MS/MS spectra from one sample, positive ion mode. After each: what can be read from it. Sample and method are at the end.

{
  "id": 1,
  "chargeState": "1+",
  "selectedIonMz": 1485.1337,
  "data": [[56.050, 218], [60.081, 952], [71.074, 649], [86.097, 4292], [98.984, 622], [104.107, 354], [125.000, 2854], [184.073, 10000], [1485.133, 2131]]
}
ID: Not annotated. It comes off at 13.5 min.

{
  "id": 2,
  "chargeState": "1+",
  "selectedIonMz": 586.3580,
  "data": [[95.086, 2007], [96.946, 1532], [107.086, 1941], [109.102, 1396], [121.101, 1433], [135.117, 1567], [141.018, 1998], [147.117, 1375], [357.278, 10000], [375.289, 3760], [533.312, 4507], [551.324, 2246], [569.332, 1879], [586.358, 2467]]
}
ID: The ion is C30H52NO10+. Class: Steroids and steroid derivatives. It comes off at 7.2 min.
Peak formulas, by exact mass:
95.086 = C7H11+
107.086 = C8H11+
109.102 = C8H13+
121.101 = C9H13+
135.117 = C10H15+
141.018 = C6H5O4+
147.117 = C11H15+
357.278 = C24H37O2+
375.289 = C24H39O3+
533.312 = C30H45O8+ loss of 2 H2O + NH3
551.324 = C30H47O9+ loss of H2O + NH3
569.332 = C30H49O10+ loss of NH3
586.358 = C30H52NO10+ (precursor)

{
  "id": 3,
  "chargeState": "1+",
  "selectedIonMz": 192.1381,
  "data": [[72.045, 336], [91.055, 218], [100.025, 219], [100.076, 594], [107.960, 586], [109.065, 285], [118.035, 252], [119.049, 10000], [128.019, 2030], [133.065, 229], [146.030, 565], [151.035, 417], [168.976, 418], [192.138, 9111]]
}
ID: The ion is C12H18NO+. It comes off at 7.3 min.
Peak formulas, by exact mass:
100.076 = C5H10NO+ loss of C7H8
119.049 = C8H7O+ loss of C4H11N
192.138 = C12H18NO+ (precursor)

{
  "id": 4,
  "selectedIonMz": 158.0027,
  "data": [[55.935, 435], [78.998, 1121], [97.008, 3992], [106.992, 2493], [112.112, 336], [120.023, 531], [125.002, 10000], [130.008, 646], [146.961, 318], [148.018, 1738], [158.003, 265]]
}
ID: Not annotated. It comes off at 9.9 min.

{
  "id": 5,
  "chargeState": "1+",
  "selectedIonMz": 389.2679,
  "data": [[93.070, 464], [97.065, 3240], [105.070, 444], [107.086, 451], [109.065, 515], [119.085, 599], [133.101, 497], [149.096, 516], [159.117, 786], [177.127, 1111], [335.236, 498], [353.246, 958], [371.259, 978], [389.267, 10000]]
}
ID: The ion is C24H37O4+. It comes off at 8.2 min.
Peak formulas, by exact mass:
93.070 = C7H9+
97.065 = C6H9O+
105.070 = C8H9+
107.086 = C8H11+
109.065 = C7H9O+
119.085 = C9H11+
133.101 = C10H13+
149.096 = C10H13O+
159.117 = C12H15+
177.127 = C12H17O+
371.259 = C24H35O3+ loss of H2O
389.267 = C24H37O4+ (precursor)

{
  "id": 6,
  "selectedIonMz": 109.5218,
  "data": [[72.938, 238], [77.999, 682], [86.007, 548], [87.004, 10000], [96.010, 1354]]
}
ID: No confident match or formula. It comes off at 13.2 min.

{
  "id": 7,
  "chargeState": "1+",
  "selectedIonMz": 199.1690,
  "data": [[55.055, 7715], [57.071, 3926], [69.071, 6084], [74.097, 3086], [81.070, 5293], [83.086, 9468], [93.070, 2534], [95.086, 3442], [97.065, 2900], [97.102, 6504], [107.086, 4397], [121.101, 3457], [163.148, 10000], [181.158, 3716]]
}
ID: The ion is C12H23O2+. It comes off at 15.3 min.
Peak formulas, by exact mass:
55.055 = C4H7+
57.071 = C4H9+
69.071 = C5H9+
81.070 = C6H9+
83.086 = C6H11+
93.070 = C7H9+
95.086 = C7H11+
97.065 = C6H9O+
97.102 = C7H13+
107.086 = C8H11+ loss of C4H12O2
121.101 = C9H13+ loss of C3H10O2
163.148 = C12H19+ loss of 2 H2O
181.158 = C12H21O+ loss of H2O
Ranked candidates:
30% 5-Dodecanolide, CCCCCCCC1CCCC(=O)O1 as [M+H]+
3% 3-hydroxylauric acid, CCCCCCCCCC(O)CC(=O)O as [M+H-H2O]+
67% none of these

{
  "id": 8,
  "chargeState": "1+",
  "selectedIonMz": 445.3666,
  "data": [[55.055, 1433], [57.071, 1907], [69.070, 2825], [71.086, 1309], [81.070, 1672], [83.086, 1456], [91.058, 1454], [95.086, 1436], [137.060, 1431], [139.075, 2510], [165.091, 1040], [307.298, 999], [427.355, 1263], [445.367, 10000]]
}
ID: The ion is C29H49O3+. It comes off at 14.6 min.
Peak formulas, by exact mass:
55.055 = C4H7+
57.071 = C4H9+
69.070 = C5H9+
71.086 = C5H11+
81.070 = C6H9+
83.086 = C6H11+
95.086 = C7H11+
137.060 = C8H9O2+
139.075 = C8H11O2+
165.091 = C10H13O2+
445.367 = C29H49O3+ (precursor)
Ranked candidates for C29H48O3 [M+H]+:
6% CC(=CC(=O)c1c(C)c(O)c(C)c(C)c1O)CCCC(C)CCCC(C)CCCC(C)C
3% CC(=CCC1=C(C)C(=O)C2(C)OC2(C)C1=O)CCCC(C)CCCC(C)CCCC(C)C
3% Cc1c(C)c2c(c(C=O)c1O)CCC(C)(CCCC(C)CCCC(C)CCCC(C)C)O2
3% Cc1cc2c(c(C)c1O)C(=O)CC(C)(CCCC(C)CCCC(C)CCCCC(C)C)O2 (in silico)
85% none of these

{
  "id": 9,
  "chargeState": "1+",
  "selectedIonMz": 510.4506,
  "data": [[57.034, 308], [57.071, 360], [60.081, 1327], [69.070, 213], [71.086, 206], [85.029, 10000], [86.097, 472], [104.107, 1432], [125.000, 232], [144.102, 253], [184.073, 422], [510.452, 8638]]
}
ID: The ion is C31H60NO4+. It comes off at 13.6 min.
Peak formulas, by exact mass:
60.081 = C3H10N+
85.029 = C4H5O2+
86.097 = C5H12N+
104.107 = C5H14NO+
510.452 = C31H60NO4+ (precursor)

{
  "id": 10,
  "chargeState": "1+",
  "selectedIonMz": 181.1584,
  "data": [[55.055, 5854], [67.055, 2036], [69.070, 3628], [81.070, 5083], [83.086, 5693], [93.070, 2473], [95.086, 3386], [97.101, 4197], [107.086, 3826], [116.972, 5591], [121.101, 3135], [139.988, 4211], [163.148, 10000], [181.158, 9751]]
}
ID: The ion is C12H21O+. Possibly an in-source product of scan 7. It comes off at 15.4 min.
Peak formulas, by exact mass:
55.055 = C4H7+
67.055 = C5H7+
69.070 = C5H9+
81.070 = C6H9+
83.086 = C6H11+ loss of C6H10O
93.070 = C7H9+ loss of C5H12O
95.086 = C7H11+ loss of C5H10O
97.101 = C7H13+ loss of C5H8O
107.086 = C8H11+ loss of C4H10O
121.101 = C9H13+ loss of C3H8O
163.148 = C12H19+ loss of H2O
181.158 = C12H21O+ (precursor)

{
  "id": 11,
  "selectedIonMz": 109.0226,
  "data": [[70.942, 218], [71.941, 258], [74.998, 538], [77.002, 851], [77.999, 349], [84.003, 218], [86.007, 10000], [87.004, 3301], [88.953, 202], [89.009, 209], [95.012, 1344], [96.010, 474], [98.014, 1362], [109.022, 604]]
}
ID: No confident match or formula. It comes off at 11.5 min.

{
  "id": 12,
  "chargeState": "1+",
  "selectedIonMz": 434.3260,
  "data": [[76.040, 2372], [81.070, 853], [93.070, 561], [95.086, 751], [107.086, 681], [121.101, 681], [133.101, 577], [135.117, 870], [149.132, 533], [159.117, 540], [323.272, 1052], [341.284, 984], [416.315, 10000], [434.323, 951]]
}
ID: [M+H]+, C26H43NO4, CC(CCC(=O)NCC(=O)O)C1CCC2C3CCC4CC(O)CCC4(C)C3CCC12C, Glycolithocholic acid [level 2]. It comes off at 9.9 min.
Peak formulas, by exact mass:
76.040 = C2H6NO2+
81.070 = C6H9+
93.070 = C7H9+
95.086 = C7H11+
107.086 = C8H11+
121.101 = C9H13+
133.101 = C10H13+
135.117 = C10H15+
149.132 = C11H17+
159.117 = C12H15+
341.284 = C24H37O+ loss of C2H7NO3
434.323 = C26H44NO4+ (precursor)

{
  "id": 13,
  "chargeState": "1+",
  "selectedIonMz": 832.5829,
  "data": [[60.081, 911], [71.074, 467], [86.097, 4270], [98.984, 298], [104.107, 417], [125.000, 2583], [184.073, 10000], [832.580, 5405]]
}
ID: Fragments are those of a phosphatidylcholine. Mass fits PC 40:7, C48H82NO8P, as [M+H]+. It comes off at 12.9 min.
Peak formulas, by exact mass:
60.081 = C3H10N+
86.097 = C5H12N+
104.107 = C5H14NO+
125.000 = C2H6O4P+
184.073 = C5H15NO4P+
832.580 = C48H83NO8P+ (precursor)

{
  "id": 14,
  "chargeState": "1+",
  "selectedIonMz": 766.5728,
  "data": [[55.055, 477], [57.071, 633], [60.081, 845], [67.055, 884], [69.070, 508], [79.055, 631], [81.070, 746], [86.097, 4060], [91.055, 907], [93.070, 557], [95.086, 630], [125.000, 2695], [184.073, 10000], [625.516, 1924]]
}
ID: The ion is C44H81NO7P+. It comes off at 14.0 min.
Peak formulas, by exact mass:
55.055 = C4H7+
57.071 = C4H9+
60.081 = C3H10N+
67.055 = C5H7+
69.070 = C5H9+
79.055 = C6H7+
81.070 = C6H9+
86.097 = C5H12N+
91.055 = C7H7+
93.070 = C7H9+
95.086 = C7H11+
125.000 = C2H6O4P+
184.073 = C5H15NO4P+

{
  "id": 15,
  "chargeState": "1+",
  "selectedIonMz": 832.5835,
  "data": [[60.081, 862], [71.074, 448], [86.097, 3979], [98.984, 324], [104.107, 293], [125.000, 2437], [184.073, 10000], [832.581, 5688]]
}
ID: Fragments are those of a phosphatidylcholine. Mass fits PC 40:7, C48H82NO8P, as [M+H]+. It comes off at 13.4 min.
Peak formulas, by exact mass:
60.081 = C3H10N+
86.097 = C5H12N+
125.000 = C2H6O4P+
184.073 = C5H15NO4P+
832.581 = C48H83NO8P+ (precursor)

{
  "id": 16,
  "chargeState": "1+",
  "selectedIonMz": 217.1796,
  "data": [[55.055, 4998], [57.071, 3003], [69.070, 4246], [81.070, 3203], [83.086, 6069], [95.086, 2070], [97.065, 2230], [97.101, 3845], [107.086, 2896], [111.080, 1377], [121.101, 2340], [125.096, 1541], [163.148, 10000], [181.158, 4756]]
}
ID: C12H25O3+; most likely C12H24O3 as [M+H]+. No structure assigned. It comes off at 15.4 min.
Peak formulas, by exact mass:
55.055 = C4H7+
57.071 = C4H9+
69.070 = C5H9+
81.070 = C6H9+
83.086 = C6H11+
95.086 = C7H11+
97.065 = C6H9O+
97.101 = C7H13+
107.086 = C8H11+
111.080 = C7H11O+
121.101 = C9H13+ loss of C3H12O3
163.148 = C12H19+ loss of 3 H2O
181.158 = C12H21O+ loss of 2 H2O

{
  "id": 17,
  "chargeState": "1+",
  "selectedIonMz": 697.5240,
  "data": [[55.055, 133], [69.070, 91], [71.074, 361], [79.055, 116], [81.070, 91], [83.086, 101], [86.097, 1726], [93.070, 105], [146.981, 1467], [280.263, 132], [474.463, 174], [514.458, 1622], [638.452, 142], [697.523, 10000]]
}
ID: [M+Na]+ of SM 32:1;O2, C37H75N2O6P. It comes off at 14.2 min.
Peak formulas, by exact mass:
55.055 = C4H7+
69.070 = C5H9+
79.055 = C6H7+
81.070 = C6H9+
83.086 = C6H11+
86.097 = C5H12N+
93.070 = C7H9+
638.452 = C34H66NNaO6P+ loss of C3H9N
697.523 = C37H75N2NaO6P+ (precursor)

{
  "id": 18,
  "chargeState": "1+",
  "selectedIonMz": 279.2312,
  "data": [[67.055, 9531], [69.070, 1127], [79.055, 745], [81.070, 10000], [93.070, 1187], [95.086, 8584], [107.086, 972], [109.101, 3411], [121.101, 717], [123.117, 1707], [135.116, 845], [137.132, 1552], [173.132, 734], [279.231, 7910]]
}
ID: The ion is C18H31O2+. It comes off at 15.2 min.
Peak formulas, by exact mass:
67.055 = C5H7+
69.070 = C5H9+
79.055 = C6H7+
81.070 = C6H9+
93.070 = C7H9+
95.086 = C7H11+
107.086 = C8H11+
109.101 = C8H13+
121.101 = C9H13+
123.117 = C9H15+
135.116 = C10H15+
137.132 = C10H17+
279.231 = C18H31O2+ (precursor)

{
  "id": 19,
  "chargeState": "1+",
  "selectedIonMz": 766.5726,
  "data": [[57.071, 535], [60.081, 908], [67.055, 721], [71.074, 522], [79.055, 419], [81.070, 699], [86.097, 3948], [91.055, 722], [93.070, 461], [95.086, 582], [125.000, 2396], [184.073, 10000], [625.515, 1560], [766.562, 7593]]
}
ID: The ion is C44H81NO7P+. It comes off at 13.6 min.
Peak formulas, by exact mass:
57.071 = C4H9+
60.081 = C3H10N+
67.055 = C5H7+
79.055 = C6H7+
81.070 = C6H9+
86.097 = C5H12N+
91.055 = C7H7+
93.070 = C7H9+
95.086 = C7H11+
125.000 = C2H6O4P+
184.073 = C5H15NO4P+

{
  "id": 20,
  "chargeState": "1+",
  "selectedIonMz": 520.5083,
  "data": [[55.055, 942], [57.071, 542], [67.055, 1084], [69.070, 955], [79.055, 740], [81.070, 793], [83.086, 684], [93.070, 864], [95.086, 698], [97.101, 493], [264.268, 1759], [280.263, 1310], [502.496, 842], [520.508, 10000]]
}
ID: The ion is C34H66NO2+. It comes off at 15.2 min.
Peak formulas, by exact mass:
55.055 = C4H7+
57.071 = C4H9+
67.055 = C5H7+
69.070 = C5H9+
79.055 = C6H7+
81.070 = C6H9+
83.086 = C6H11+
93.070 = C7H9+
95.086 = C7H11+
97.101 = C7H13+
264.268 = C18H34N+
520.508 = C34H66NO2+ (precursor)

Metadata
Sample origin: Homo sapiens
Study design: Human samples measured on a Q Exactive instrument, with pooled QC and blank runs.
Method: Q Exactive
Dataset: data grenoble-08-06-2020-blabla
